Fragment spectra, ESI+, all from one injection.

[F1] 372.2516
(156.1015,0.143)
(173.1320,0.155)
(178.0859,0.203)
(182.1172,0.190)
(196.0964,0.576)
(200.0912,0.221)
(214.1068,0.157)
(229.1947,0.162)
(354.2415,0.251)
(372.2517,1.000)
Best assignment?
Likely formula C23H33NO3 ([M+H]+, ion C23H34NO3+). Retention time: 440 s.
Annotated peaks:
- 156.1015 = C8H14NO2+
- 173.1320 = C13H17+
- 178.0859 = C10H12NO2+
- 182.1172 = C10H16NO2+
- 196.0964 = C10H14NO3+
- 229.1947 = C17H25+
- 354.2415 = C23H32NO2+
- 372.2517 = C23H34NO3+ (precursor)

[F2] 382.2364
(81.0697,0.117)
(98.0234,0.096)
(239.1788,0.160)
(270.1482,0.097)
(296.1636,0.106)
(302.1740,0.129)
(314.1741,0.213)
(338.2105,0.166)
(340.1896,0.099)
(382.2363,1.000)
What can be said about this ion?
The ion is C24H32NO3+. Retention time: 439 s.
Annotated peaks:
- 81.0697 = C6H9+
- 98.0234 = C4H4NO2+
- 239.1788 = C18H23+
- 270.1482 = C17H20NO2+
- 296.1636 = C19H22NO2+
- 302.1740 = C18H24NO3+
- 314.1741 = C19H24NO3+
- 338.2105 = C22H28NO2+
- 340.1896 = C21H26NO3+
- 382.2363 = C24H32NO3+ (precursor)

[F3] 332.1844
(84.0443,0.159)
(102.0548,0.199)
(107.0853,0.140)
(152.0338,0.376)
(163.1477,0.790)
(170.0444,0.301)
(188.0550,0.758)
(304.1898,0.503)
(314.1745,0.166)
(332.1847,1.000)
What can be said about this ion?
The ion is C19H26NO4+. Retention time: 439 s.
Annotated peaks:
- 84.0443 = C4H6NO+
- 102.0548 = C4H8NO2+
- 107.0853 = C8H11+
- 152.0338 = C7H6NO3+
- 163.1477 = C12H19+
- 170.0444 = C7H8NO4+
- 304.1898 = C18H26NO3+
- 314.1745 = C19H24NO3+
- 332.1847 = C19H26NO4+ (precursor)

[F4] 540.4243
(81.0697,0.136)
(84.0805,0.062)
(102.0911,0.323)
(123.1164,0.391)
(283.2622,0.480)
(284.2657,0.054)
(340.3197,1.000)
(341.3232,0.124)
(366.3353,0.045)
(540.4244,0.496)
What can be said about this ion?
The ion is C31H58NO6+. Class: Fatty Acyls. Retention time: 445 s.
Annotated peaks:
- 81.0697 = C6H9+
- 84.0805 = C5H10N+
- 102.0911 = C5H12NO+
- 123.1164 = C9H15+
- 283.2622 = C18H35O2+
- 340.3197 = C21H42NO2+
- 366.3353 = C23H44NO2+
- 540.4244 = C31H58NO6+ (precursor)

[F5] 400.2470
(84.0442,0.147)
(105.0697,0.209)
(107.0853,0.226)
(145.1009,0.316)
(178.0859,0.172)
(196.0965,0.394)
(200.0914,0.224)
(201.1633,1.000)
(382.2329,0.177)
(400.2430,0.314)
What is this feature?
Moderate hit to Altersetin, CC(O)C1N=C(O)C(=C(O)C2(C)C(C=CC=CC)C=CC3CC(C)CCC32)C1=O; C24H33NO4 as [M+H]+. The formula is firmer than the structure. Could also be CC=CC=CC1C=CC2CC(C)CCC2C1(C)C(=O)c1c(O)[nH]c(C(C)O)c1O. Retention time: 462 s.
Annotated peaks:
- 84.0442 = C4H6NO+
- 105.0697 = C8H9+
- 107.0853 = C8H11+
- 145.1009 = C11H13+
- 178.0859 = C10H12NO2+
- 196.0965 = C10H14NO3+
- 201.1633 = C15H21+
- 400.2430 = C24H34NO4+ (precursor)

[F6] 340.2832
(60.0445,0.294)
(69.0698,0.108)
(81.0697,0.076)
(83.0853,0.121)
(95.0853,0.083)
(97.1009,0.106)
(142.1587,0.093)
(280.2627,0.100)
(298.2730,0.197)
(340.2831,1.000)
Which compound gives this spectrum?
Likely formula C20H37NO3 ([M+H]+, ion C20H38NO3+). Retention time: 445 s.
Annotated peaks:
- 60.0445 = C2H6NO+
- 69.0698 = C5H9+
- 81.0697 = C6H9+
- 83.0853 = C6H11+
- 95.0853 = C7H11+
- 97.1009 = C7H13+
- 142.1587 = C9H20N+
- 280.2627 = C18H34NO+
- 298.2730 = C18H36NO2+
- 340.2831 = C20H38NO3+ (precursor)

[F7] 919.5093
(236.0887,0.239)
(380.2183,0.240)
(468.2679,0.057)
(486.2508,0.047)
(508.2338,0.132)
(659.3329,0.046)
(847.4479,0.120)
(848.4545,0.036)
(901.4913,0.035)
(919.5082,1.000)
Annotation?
Unassigned. Retention time: 453 s.

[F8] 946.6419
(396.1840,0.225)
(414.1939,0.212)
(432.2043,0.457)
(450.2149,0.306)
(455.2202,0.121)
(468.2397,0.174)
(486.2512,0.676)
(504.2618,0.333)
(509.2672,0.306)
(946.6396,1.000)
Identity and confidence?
Unassigned. Retention time: 442 s.

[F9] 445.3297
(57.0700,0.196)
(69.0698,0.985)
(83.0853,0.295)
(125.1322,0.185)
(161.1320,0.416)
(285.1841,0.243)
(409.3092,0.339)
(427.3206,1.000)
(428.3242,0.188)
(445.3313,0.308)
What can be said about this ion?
The ion is C28H45O4+. Retention time: 465 s.
Annotated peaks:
- 57.0700 = C4H9+
- 69.0698 = C5H9+
- 83.0853 = C6H11+
- 125.1322 = C9H17+
- 161.1320 = C12H17+
- 285.1841 = C19H25O2+
- 409.3092 = C28H41O2+
- 427.3206 = C28H43O3+
- 445.3313 = C28H45O4+ (precursor)

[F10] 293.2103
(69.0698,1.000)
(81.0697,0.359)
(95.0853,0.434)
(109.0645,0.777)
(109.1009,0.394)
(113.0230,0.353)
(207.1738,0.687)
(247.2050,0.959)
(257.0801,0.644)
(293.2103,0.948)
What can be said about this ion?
The ion is C18H29O3+. Retention time: 438 s.
Annotated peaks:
- 69.0698 = C5H9+
- 81.0697 = C6H9+
- 95.0853 = C7H11+
- 109.0645 = C7H9O+
- 109.1009 = C8H13+
- 113.0230 = C5H5O3+
- 207.1738 = C14H23O+
- 247.2050 = C17H27O+
- 293.2103 = C18H29O3+ (precursor)

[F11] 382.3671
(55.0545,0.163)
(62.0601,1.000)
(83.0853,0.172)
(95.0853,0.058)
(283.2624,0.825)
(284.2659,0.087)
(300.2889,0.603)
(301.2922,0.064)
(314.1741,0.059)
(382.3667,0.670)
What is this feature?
Lipid: NAE 22:1 (C24H47NO2, [M+H]+). Retention time: 460 s.
Annotated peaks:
- 55.0545 = C4H7+
- 62.0601 = C2H8NO+
- 83.0853 = C6H11+
- 95.0853 = C7H11+
- 283.2624 = C18H35O2+
- 300.2889 = C18H38NO2+
- 382.3667 = C24H48NO2+ (precursor)

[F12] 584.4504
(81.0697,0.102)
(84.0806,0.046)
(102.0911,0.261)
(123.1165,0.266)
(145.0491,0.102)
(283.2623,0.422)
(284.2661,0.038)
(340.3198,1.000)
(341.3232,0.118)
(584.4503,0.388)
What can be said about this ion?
The ion is C33H62NO7+. Retention time: 446 s.
Annotated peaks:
- 81.0697 = C6H9+
- 84.0806 = C5H10N+
- 102.0911 = C5H12NO+
- 123.1165 = C9H15+
- 145.0491 = C6H9O4+
- 283.2623 = C18H35O2+
- 340.3198 = C21H42NO2+
- 584.4503 = C33H62NO7+ (precursor)

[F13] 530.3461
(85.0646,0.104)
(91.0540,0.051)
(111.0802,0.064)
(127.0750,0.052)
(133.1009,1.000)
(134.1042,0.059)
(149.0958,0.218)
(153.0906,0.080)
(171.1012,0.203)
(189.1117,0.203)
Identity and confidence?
The ion is C31H48NO6+. Retention time: 459 s.
Annotated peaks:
- 85.0646 = C5H9O+
- 91.0540 = C7H7+
- 111.0802 = C7H11O+
- 127.0750 = C7H11O2+
- 133.1009 = C10H13+
- 149.0958 = C10H13O+
- 153.0906 = C9H13O2+
- 171.1012 = C9H15O3+
- 189.1117 = C9H17O4+

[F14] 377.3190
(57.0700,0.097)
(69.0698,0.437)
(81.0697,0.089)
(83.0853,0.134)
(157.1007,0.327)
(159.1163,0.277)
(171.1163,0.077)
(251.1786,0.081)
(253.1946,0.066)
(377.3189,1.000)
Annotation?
The ion is C28H41+. Retention time: 467 s.
Annotated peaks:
- 57.0700 = C4H9+
- 69.0698 = C5H9+
- 81.0697 = C6H9+
- 83.0853 = C6H11+
- 157.1007 = C12H13+
- 159.1163 = C12H15+
- 171.1163 = C13H15+
- 251.1786 = C19H23+
- 253.1946 = C19H25+
- 377.3189 = C28H41+ (precursor)
Possible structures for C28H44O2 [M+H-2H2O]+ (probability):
- CC1=C(C=CC2=CCCC3(C)C2CCC3C(C)C=CC(C)C(C)C)CC(O)CC1O: 0.06
- CC(C)C(C)C=CC(C)C1CCC2C3=C(CCC21C)C1(C)CCC(O)CC1(O)C=C3 (in silico): 0.05
- none of these: 0.89

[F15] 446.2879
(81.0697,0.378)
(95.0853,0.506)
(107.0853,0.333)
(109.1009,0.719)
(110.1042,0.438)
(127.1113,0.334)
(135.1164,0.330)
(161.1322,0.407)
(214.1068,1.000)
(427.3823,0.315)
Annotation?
The ion is C26H40NO5+. Retention time: 442 s.
Annotated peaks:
- 81.0697 = C6H9+
- 95.0853 = C7H11+
- 107.0853 = C8H11+
- 109.1009 = C8H13+
- 127.1113 = C8H15O+
- 135.1164 = C10H15+
- 161.1322 = C12H17+
- 214.1068 = C10H16NO4+

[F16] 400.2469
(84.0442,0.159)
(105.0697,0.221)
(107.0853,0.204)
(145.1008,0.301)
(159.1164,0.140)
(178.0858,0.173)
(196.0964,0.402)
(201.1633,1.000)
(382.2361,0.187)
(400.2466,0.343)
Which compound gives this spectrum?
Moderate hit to Altersetin, CC=CC=CC1C=CC2CC(C)CCC2C1(C)C(O)=C1C(=O)C(C(C)O)N=C1O; C24H33NO4 as [M+H]+. The formula is firmer than the structure. The isomer CC=CC=CC1C=CC2CC(C)CCC2C1(C)C(=O)c1c(O)[nH]c(C(C)O)c1O fits about as well. Retention time: 441 s.
Annotated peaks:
- 84.0442 = C4H6NO+
- 105.0697 = C8H9+
- 107.0853 = C8H11+
- 145.1008 = C11H13+
- 159.1164 = C12H15+
- 178.0858 = C10H12NO2+
- 196.0964 = C10H14NO3+
- 201.1633 = C15H21+
- 382.2361 = C24H32NO3+
- 400.2466 = C24H34NO4+ (precursor)

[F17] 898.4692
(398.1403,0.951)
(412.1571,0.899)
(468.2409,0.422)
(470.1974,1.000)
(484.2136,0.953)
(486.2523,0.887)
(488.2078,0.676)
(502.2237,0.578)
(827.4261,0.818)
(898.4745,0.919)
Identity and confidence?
Not annotated. Retention time: 448 s.

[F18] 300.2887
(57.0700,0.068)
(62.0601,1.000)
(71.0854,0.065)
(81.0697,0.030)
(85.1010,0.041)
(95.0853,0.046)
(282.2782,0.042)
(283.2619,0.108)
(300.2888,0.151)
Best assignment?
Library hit: Palmitoylethanolamide; C18H37NO2; [M+H]+; C(CCCCCCCCCCCCCC)C(=O)NCCO. The spectrum does not place double bonds or branches. Retention time: 447 s.
Annotated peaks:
- 57.0700 = C4H9+
- 62.0601 = C2H8NO+
- 71.0854 = C5H11+
- 81.0697 = C6H9+
- 85.1010 = C6H13+
- 95.0853 = C7H11+
- 282.2782 = C18H36NO+
- 283.2619 = C18H35O2+
- 300.2888 = C18H38NO2+ (precursor)

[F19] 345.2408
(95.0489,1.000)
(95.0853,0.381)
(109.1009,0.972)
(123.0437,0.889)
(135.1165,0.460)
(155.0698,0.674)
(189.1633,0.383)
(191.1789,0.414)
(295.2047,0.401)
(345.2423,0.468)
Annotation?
The ion is C22H33O3+. Class: Prenol lipids. Retention time: 442 s.
Annotated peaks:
- 95.0489 = C6H7O+
- 95.0853 = C7H11+
- 109.1009 = C8H13+
- 123.0437 = C7H7O2+
- 135.1165 = C10H15+
- 155.0698 = C8H11O3+
- 189.1633 = C14H21+
- 191.1789 = C14H23+
- 295.2047 = C21H27O+
- 345.2423 = C22H33O3+ (precursor)

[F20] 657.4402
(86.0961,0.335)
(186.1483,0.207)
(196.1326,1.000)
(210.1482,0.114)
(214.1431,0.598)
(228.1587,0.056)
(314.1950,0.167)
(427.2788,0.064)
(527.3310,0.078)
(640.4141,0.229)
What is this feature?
Likely formula C33H57N3O9 ([M+NH4]+, ion C33H61N4O9+). Class: Peptidomimetics. Retention time: 444 s.
Annotated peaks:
- 86.0961 = C5H12N+
- 186.1483 = C10H20NO2+
- 196.1326 = C11H18NO2+
- 210.1482 = C12H20NO2+
- 214.1431 = C11H20NO3+
- 228.1587 = C12H22NO3+
- 314.1950 = C16H28NO5+
- 427.2788 = C22H39N2O6+
- 527.3310 = C27H47N2O8+
- 640.4141 = C33H58N3O9+
Possible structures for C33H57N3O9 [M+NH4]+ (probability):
- Enniatin B, CC(C)C1OC(=O)C(C(C)C)N(C)C(=O)C(C(C)C)OC(=O)C(C(C)C)N(C)C(=O)C(C(C)C)OC(=O)C(C(C)C)N(C)C1=O: 0.13
- CCC(C)C1C(=O)OC(C(C)C)C(=O)N(C)C(C(C)C)C(=O)OC(C(C)C)C(=O)N(C)C(CC)C(=O)OC(C(C)C)C(=O)N1C (in silico): 0.04
- CCC(C)C1C(=O)OC(C(C)C)C(=O)N(C)C(C(C)CC)C(=O)OC(C(C)C)C(=O)N(C)C(C)C(=O)OC(C(C)C)C(=O)N1C: 0.04
- none of these: 0.79

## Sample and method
Source: Alternaria
MS platform: Q Exactive
Sample: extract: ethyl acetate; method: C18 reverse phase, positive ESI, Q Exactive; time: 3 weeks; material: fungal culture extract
Title: Chemical and Genetic Fungal Diversity
Tags: LCMS, ALTERNARIA
